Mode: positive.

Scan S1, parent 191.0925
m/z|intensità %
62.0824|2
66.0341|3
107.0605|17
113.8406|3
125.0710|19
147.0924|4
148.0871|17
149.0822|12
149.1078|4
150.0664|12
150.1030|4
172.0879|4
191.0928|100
Ion formula C9H11N4O+; adduct and structure open. Confidence 1.00. RT = 343 s.
Peak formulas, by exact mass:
- m/z 191.0928 C9H11N4O+ precursor
- m/z 150.0664 C7H8N3O+ (C2H3N lost)
- m/z 149.0822 C7H9N4+ (C2H2O lost)
- m/z 148.0871 C8H10N3+ (HNCO lost)
- m/z 125.0710 C6H9N2O+ (C3H2N2 lost)
- m/z 107.0605 C6H7N2+ (C3H4N2O lost)
- m/z 66.0341 C4H4N+

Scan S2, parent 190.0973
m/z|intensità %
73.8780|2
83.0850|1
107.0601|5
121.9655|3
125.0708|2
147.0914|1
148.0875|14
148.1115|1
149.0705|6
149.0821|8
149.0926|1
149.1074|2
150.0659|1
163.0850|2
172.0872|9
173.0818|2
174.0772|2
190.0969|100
Ion formula C10H12N3O+; adduct and structure open. Confidence 1.00. RT = 345 s.
Peak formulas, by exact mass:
- m/z 190.0969 C10H12N3O+ precursor
- m/z 172.0872 C10H10N3+ (H2O lost)
- m/z 150.0659 C7H8N3O+ (C3H4 lost)
- m/z 149.0705 C8H9N2O+ (C2H3N lost)
- m/z 148.0875 C8H10N3+ (C2H2O lost)
- m/z 147.0914 C9H11N2+ (HNCO lost)
- m/z 125.0708 C6H9N2O+ (C4H3N lost)
- m/z 107.0601 C6H7N2+ (C4H5NO lost)

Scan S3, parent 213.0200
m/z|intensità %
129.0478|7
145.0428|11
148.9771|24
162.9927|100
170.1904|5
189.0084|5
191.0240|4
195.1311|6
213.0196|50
Not annotated. RT = 350 s

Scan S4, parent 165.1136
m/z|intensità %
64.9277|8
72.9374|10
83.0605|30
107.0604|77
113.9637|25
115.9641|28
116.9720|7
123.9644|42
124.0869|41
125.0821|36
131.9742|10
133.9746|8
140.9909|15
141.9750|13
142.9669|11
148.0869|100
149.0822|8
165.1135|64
Ion formula C8H13N4+; adduct and structure open. Another ion of the same compound would help confirm this. Confidence 0.97. RT = 350 s.
Peak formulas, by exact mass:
- m/z 165.1135 C8H13N4+ precursor
- m/z 149.0822 C7H9N4+ (CH4 lost)
- m/z 148.0869 C8H10N3+ (NH3 lost)
- m/z 125.0821 C5H9N4+ (C3H4 lost)
- m/z 124.0869 C6H10N3+ (C2H3N lost)
- m/z 107.0604 C6H7N2+ (C2H6N2 lost)
- m/z 83.0605 C4H7N2+ (C4H6N2 lost)

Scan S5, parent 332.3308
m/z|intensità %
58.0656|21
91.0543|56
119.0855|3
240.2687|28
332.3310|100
Benzyl-dimethyl-tetradecylammonium, CCCCCCCCCCCCCC[N+](C)(C)Cc1ccccc1 or a close isomer (C23H42N, [M]+). Class: Benzene and substituted derivatives. Confidence 0.97. RT = 351 s.
Peak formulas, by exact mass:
- m/z 332.3310 C23H42N+ precursor
- m/z 240.2687 C16H34N+ (C7H8 lost)
- m/z 119.0855 C9H11+
- m/z 91.0543 C7H7+
- m/z 58.0656 C3H8N+
Candidates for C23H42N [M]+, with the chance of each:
- Benzyl-dimethyl-tetradecylammonium, CCCCCCCCCCCCCC[N+](C)(C)Cc1ccccc1 (0.97)
- other (0.03)

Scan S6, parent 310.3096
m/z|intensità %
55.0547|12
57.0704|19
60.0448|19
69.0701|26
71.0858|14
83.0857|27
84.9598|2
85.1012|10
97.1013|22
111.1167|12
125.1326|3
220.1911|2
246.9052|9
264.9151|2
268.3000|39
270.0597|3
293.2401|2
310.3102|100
Ion formula C20H40NO+; adduct and structure open. Confidence 1.00. RT = 355 s.
Peak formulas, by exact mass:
- m/z 310.3102 C20H40NO+ precursor
- m/z 268.3000 C18H38N+ (C2H2O lost)
- m/z 125.1326 C9H17+
- m/z 111.1167 C8H15+
- m/z 97.1013 C7H13+
- m/z 85.1012 C6H13+
- m/z 83.0857 C6H11+
- m/z 71.0858 C5H11+
- m/z 69.0701 C5H9+
- m/z 60.0448 C2H6NO+
- m/z 57.0704 C4H9+
- m/z 55.0547 C4H7+
Candidates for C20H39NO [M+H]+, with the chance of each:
- N-[(Z)-octadec-9-enyl]acetamide, CCCCCCCCC=CCCCCCCCCNC(C)=O (0.30)
- other (0.70)

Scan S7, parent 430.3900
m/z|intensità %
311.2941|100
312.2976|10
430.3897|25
Ion formula C25H52NO4+; adduct and structure open. Class: Fatty Acyls. Confidence 0.93. RT = 360 s.
Peak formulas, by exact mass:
- m/z 430.3897 C25H52NO4+ precursor
- m/z 311.2941 C20H39O2+
Candidates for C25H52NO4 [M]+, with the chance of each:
- bis(2-hydroxyethyl)-methyl-(2-octadecanoyloxyethyl)azanium, CCCCCCCCCCCCCCCCCC(=O)OCC[N+](C)(CCO)CCO (0.36)
- other (0.64)

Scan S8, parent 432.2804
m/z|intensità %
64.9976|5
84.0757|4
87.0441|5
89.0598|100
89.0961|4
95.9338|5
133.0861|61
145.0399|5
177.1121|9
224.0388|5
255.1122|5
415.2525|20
Nonaethylene glycol, OCCOCCOCCOCCOCCOCCOCCOCCOCCO or a close isomer (C18H38O10, [M+NH4]+). Class: Organooxygen compounds. Confidence 0.92. RT = 596 s.
Peak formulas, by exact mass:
- m/z 415.2525 C18H39O10+ (NH3 lost)
- m/z 177.1121 C8H17O4+
- m/z 133.0861 C6H13O3+
- m/z 89.0961 C5H13O+
- m/z 89.0598 C4H9O2+
- m/z 87.0441 C4H7O2+
Candidates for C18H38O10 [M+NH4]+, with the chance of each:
- Nonaethylene glycol, OCCOCCOCCOCCOCCOCCOCCOCCOCCO (0.43)
- other (0.57)

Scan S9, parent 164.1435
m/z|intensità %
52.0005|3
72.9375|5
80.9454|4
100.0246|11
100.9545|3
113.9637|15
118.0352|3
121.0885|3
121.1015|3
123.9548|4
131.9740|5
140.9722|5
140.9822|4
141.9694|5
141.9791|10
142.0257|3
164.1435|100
Not annotated. RT = 597 s

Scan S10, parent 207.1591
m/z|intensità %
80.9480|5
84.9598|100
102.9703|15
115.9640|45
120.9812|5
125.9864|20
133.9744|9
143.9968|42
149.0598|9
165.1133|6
No annotation. RT = 607 s

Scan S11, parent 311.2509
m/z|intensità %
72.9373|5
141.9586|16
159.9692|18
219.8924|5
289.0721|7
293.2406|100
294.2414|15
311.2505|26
Not annotated. RT = 611 s

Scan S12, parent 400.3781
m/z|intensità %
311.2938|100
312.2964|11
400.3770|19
Ion formula C24H50NO3+; adduct and structure open. Confidence 0.98. RT = 618 s.
Peak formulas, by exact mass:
- m/z 400.3770 C24H50NO3+ precursor
- m/z 311.2938 C20H39O2+ (C4H11NO lost)
Candidates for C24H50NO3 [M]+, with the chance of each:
- 2-hydroxyethyl-dimethyl-(2-octadecanoyloxyethyl)azanium, CCCCCCCCCCCCCCCCCC(=O)OCC[N+](C)(C)CCO (0.42)
- other (0.58)

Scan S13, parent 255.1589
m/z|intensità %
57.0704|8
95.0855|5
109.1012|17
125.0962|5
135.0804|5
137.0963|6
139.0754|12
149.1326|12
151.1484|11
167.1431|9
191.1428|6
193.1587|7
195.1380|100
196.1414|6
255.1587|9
Ion formula C14H23O4+; adduct and structure open. Confidence 0.99. RT = 619 s.
Peak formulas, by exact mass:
- m/z 255.1587 C14H23O4+ precursor
- m/z 195.1380 C12H19O2+ (C2H4O2 lost)
- m/z 193.1587 C13H21O+ (CH2O3 lost)
- m/z 191.1428 C13H19O+ (CH2O2 + H2O lost)
- m/z 167.1431 C11H19O+ (C3H4O3 lost)
- m/z 151.1484 C11H19+
- m/z 149.1326 C11H17+
- m/z 139.0754 C8H11O2+
- m/z 137.0963 C9H13O+
- m/z 135.0804 C9H11O+
- m/z 125.0962 C8H13O+
- m/z 109.1012 C8H13+
- m/z 95.0855 C7H11+
- m/z 57.0704 C4H9+

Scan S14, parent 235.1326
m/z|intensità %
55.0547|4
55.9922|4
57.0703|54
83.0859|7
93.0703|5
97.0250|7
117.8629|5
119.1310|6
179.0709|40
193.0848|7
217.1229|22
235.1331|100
Ion formula C14H19O3+; adduct and structure open. Confidence 1.00. RT = 625 s.
Peak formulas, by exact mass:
- m/z 235.1331 C14H19O3+ precursor
- m/z 217.1229 C14H17O2+ (H2O lost)
- m/z 179.0709 C10H11O3+ (C4H8 lost)
- m/z 93.0703 C7H9+
- m/z 83.0859 C6H11+
- m/z 57.0703 C4H9+
- m/z 55.0547 C4H7+

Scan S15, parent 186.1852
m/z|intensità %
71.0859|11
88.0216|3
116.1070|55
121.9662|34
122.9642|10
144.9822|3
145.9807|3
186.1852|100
C11H24NO+; most likely C11H23NO as [M+H]+. No structure assigned. Confidence 0.99. RT = 627 s.
Peak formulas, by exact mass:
- m/z 186.1852 C11H24NO+ precursor
- m/z 116.1070 C6H14NO+ (C5H10 lost)
- m/z 71.0859 C5H11+
Candidates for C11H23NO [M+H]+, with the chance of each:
- CCC(C)CNC(=O)C(C)C(C)C (in silico) (0.10)
- N-[(2S)-2-methylbutyl]hexanamide, CCCCCC(=O)NCC(C)CC (0.06)
- 3-methyl-N-(2-methylbutyl)pentanamide, CCC(C)CNC(=O)CC(C)CC (0.06)
- N-pentylhexanamide, CCCCCNC(=O)CCCCC (0.04)
- other (0.74)

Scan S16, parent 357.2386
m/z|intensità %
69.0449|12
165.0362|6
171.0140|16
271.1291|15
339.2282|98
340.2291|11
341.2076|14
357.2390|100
Formula C18H32N2O5 ([M+H]+), rings plus double bonds: 4. No structure assigned. RT = 631 s.
Peak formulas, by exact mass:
- m/z 357.2390 C18H33N2O5+ precursor
- m/z 341.2076 C17H29N2O5+ (CH4 lost)
- m/z 339.2282 C18H31N2O4+ (H2O lost)
- m/z 271.1291 C12H19N2O5+ (C6H14 lost)
- m/z 69.0449 C3H5N2+

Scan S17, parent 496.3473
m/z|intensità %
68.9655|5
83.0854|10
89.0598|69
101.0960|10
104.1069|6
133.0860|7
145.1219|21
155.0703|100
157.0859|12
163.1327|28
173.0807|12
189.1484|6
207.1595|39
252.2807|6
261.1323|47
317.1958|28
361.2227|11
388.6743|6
C24H50NO9+; most likely C24H46O9 as [M+NH4]+. No structure assigned. Confidence 0.99. RT = 632 s.
Peak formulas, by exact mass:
- m/z 261.1323 C12H21O6+
- m/z 207.1595 C10H23O4+
- m/z 189.1484 C10H21O3+
- m/z 173.0807 C8H13O4+
- m/z 163.1327 C8H19O3+
- m/z 157.0859 C8H13O3+
- m/z 155.0703 C8H11O3+
- m/z 145.1219 C8H17O2+
- m/z 133.0860 C6H13O3+
- m/z 101.0960 C6H13O+
- m/z 89.0598 C4H9O2+
- m/z 83.0854 C6H11+
Candidates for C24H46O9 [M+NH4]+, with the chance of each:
- CCCCOCCOCCOCCOC(=O)CCCCC(=O)OCCOCCOCCCC (in silico) (0.22)
- other (0.78)

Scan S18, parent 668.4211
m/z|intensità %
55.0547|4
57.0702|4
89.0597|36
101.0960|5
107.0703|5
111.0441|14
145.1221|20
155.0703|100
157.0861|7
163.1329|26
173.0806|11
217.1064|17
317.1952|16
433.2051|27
C32H62NO13+; most likely C32H58O13 as [M+NH4]+. No structure assigned. Class: Carboxylic acids and derivatives. Confidence 0.99. RT = 635 s.
Peak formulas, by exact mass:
- m/z 317.1952 C16H29O6+
- m/z 217.1064 C10H17O5+
- m/z 173.0806 C8H13O4+
- m/z 163.1329 C8H19O3+
- m/z 157.0861 C8H13O3+
- m/z 155.0703 C8H11O3+
- m/z 145.1221 C8H17O2+
- m/z 111.0441 C6H7O2+
- m/z 107.0703 C4H11O3+
- m/z 101.0960 C6H13O+
- m/z 89.0597 C4H9O2+
- m/z 57.0702 C4H9+
- m/z 55.0547 C4H7+
Candidates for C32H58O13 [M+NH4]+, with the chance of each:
- CCCCOCCOCCOC(=O)CCCCC(=O)OCCOCCOC(=O)CCCCC(=O)OCCOCCOCCCC (in silico) (0.20)
- other (0.80)

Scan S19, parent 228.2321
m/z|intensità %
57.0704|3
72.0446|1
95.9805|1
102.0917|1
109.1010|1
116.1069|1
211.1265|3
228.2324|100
C14H30NO+; most likely C14H29NO as [M+H]+. No structure assigned. Confidence 0.94. RT = 639 s.
Peak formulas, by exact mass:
- m/z 228.2324 C14H30NO+ precursor
- m/z 116.1069 C6H14NO+
- m/z 109.1010 C8H13+
- m/z 102.0917 C5H12NO+
- m/z 72.0446 C3H6NO+
- m/z 57.0704 C4H9+
Candidates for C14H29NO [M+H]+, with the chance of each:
- NN-Dimethyllauramide, CCCCCCCCCCCC(=O)N(C)C (0.46)
- Tetradecanamide, CCCCCCCCCCCCCC(N)=O (0.24)
- other (0.30)

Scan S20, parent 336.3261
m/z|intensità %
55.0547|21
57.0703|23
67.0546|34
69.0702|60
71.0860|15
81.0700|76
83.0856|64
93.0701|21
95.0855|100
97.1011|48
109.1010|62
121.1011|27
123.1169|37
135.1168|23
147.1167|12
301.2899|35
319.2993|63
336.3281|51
Ion formula C22H42NO+; adduct and structure open. Confidence 0.99. RT = 639 s.
Peak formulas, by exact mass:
- m/z 336.3281 C22H42NO+ precursor
- m/z 319.2993 C22H39O+ (NH3 lost)
- m/z 301.2899 C22H37+ (H2O + NH3 lost)
- m/z 147.1167 C11H15+
- m/z 135.1168 C10H15+
- m/z 123.1169 C9H15+
- m/z 121.1011 C9H13+
- m/z 109.1010 C8H13+
- m/z 97.1011 C7H13+
- m/z 95.0855 C7H11+
- m/z 93.0701 C7H9+
- m/z 83.0856 C6H11+
- m/z 81.0700 C6H9+
- m/z 71.0860 C5H11+
- m/z 69.0702 C5H9+
- m/z 67.0546 C5H7+
- m/z 57.0703 C4H9+
- m/z 55.0547 C4H7+

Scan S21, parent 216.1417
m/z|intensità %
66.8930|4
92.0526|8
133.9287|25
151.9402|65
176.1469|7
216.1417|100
No confident match or formula. RT = 683 s

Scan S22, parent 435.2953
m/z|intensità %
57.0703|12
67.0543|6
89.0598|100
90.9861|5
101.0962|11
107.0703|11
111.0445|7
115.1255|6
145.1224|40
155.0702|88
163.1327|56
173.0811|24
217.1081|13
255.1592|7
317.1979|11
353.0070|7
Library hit: Bis[2-(2-butoxyethoxy)ethyl] hexandioate; C22H42O8; [M+H]+; CCCCOCCOCCOC(=O)CCCCC(=O)OCCOCCOCCCC. RT = 742 s.
Peak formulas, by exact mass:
- m/z 317.1979 C16H29O6+
- m/z 217.1081 C10H17O5+
- m/z 173.0811 C8H13O4+
- m/z 163.1327 C8H19O3+
- m/z 155.0702 C8H11O3+
- m/z 145.1224 C8H17O2+
- m/z 111.0445 C6H7O2+
- m/z 107.0703 C4H11O3+
- m/z 101.0962 C6H13O+
- m/z 89.0598 C4H9O2+
- m/z 67.0543 C5H7+
- m/z 57.0703 C4H9+

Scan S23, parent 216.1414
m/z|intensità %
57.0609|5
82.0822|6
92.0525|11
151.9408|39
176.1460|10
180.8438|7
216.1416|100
Unassigned. RT = 749 s

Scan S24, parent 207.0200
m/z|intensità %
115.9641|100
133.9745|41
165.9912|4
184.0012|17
Unknown. RT = 751 s

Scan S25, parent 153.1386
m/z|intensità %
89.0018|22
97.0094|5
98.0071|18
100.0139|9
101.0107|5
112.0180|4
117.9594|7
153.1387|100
Unassigned. RT = 801 s

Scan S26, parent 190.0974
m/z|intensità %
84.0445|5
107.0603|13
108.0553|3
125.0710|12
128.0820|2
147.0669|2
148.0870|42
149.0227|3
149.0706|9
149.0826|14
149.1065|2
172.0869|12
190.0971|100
C10H12N3O+; most likely C10H11N3O as [M+H]+. No structure assigned. Confidence 0.91. RT = 825 s.
Peak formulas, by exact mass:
- m/z 190.0971 C10H12N3O+ precursor
- m/z 172.0869 C10H10N3+ (H2O lost)
- m/z 149.0706 C8H9N2O+ (C2H3N lost)
- m/z 148.0870 C8H10N3+ (C2H2O lost)
- m/z 125.0710 C6H9N2O+ (C4H3N lost)
- m/z 108.0553 C5H6N3+ (C5H6O lost)
- m/z 107.0603 C6H7N2+ (C4H5NO lost)
- m/z 84.0445 C4H6NO+

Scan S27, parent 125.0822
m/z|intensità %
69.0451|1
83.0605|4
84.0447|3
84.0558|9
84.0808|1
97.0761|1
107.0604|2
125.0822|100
Ion formula C5H9N4+; adduct and structure open. Confidence 1.00. RT = 828 s.
Peak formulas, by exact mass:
- m/z 125.0822 C5H9N4+ precursor
- m/z 84.0558 C3H6N3+ (C2H3N lost)
- m/z 83.0605 C4H7N2+ (CH2N2 lost)
- m/z 69.0451 C3H5N2+ (C2H4N2 lost)

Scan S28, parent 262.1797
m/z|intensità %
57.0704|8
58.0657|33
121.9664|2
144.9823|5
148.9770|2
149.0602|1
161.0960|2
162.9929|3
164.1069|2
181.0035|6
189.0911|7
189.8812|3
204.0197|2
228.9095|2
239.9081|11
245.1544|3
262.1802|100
Ion formula C16H24NO2+; adduct and structure open. Confidence 1.00. RT = 830 s.
Peak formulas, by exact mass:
- m/z 262.1802 C16H24NO2+ precursor
- m/z 245.1544 C16H21O2+ (NH3 lost)
- m/z 189.0911 C12H13O2+ (C4H11N lost)
- m/z 164.1069 C10H14NO+ (C6H10O lost)
- m/z 161.0960 C11H13O+
- m/z 149.0602 C9H9O2+
- m/z 58.0657 C3H8N+
- m/z 57.0704 C4H9+

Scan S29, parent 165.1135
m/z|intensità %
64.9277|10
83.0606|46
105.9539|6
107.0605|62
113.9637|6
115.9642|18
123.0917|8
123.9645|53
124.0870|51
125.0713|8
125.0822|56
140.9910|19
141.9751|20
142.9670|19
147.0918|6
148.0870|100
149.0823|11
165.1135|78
Ion formula C8H13N4+; adduct and structure open. Confidence 1.00. RT = 831 s.
Peak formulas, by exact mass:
- m/z 165.1135 C8H13N4+ precursor
- m/z 149.0823 C7H9N4+ (CH4 lost)
- m/z 148.0870 C8H10N3+ (NH3 lost)
- m/z 125.0822 C5H9N4+ (C3H4 lost)
- m/z 124.0870 C6H10N3+ (C2H3N lost)
- m/z 123.0917 C7H11N2+ (CH2N2 lost)
- m/z 107.0605 C6H7N2+ (C2H6N2 lost)
- m/z 83.0606 C4H7N2+ (C4H6N2 lost)

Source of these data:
Instrument: Q Exactive
Study design: Rat plasma metabolomics from a sleep study in Sprague-Dawley rats. Design crosses diet (prebiotic vs control chow), circadian disruption (CDR vs normal light-dark cycle) and social defeat (SD vs home cage control).
Method: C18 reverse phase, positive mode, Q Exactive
Run type: blank
Study: ONR Primary - Rat - plasma
Tags: GNPS, ONR, sleep, metabolomics
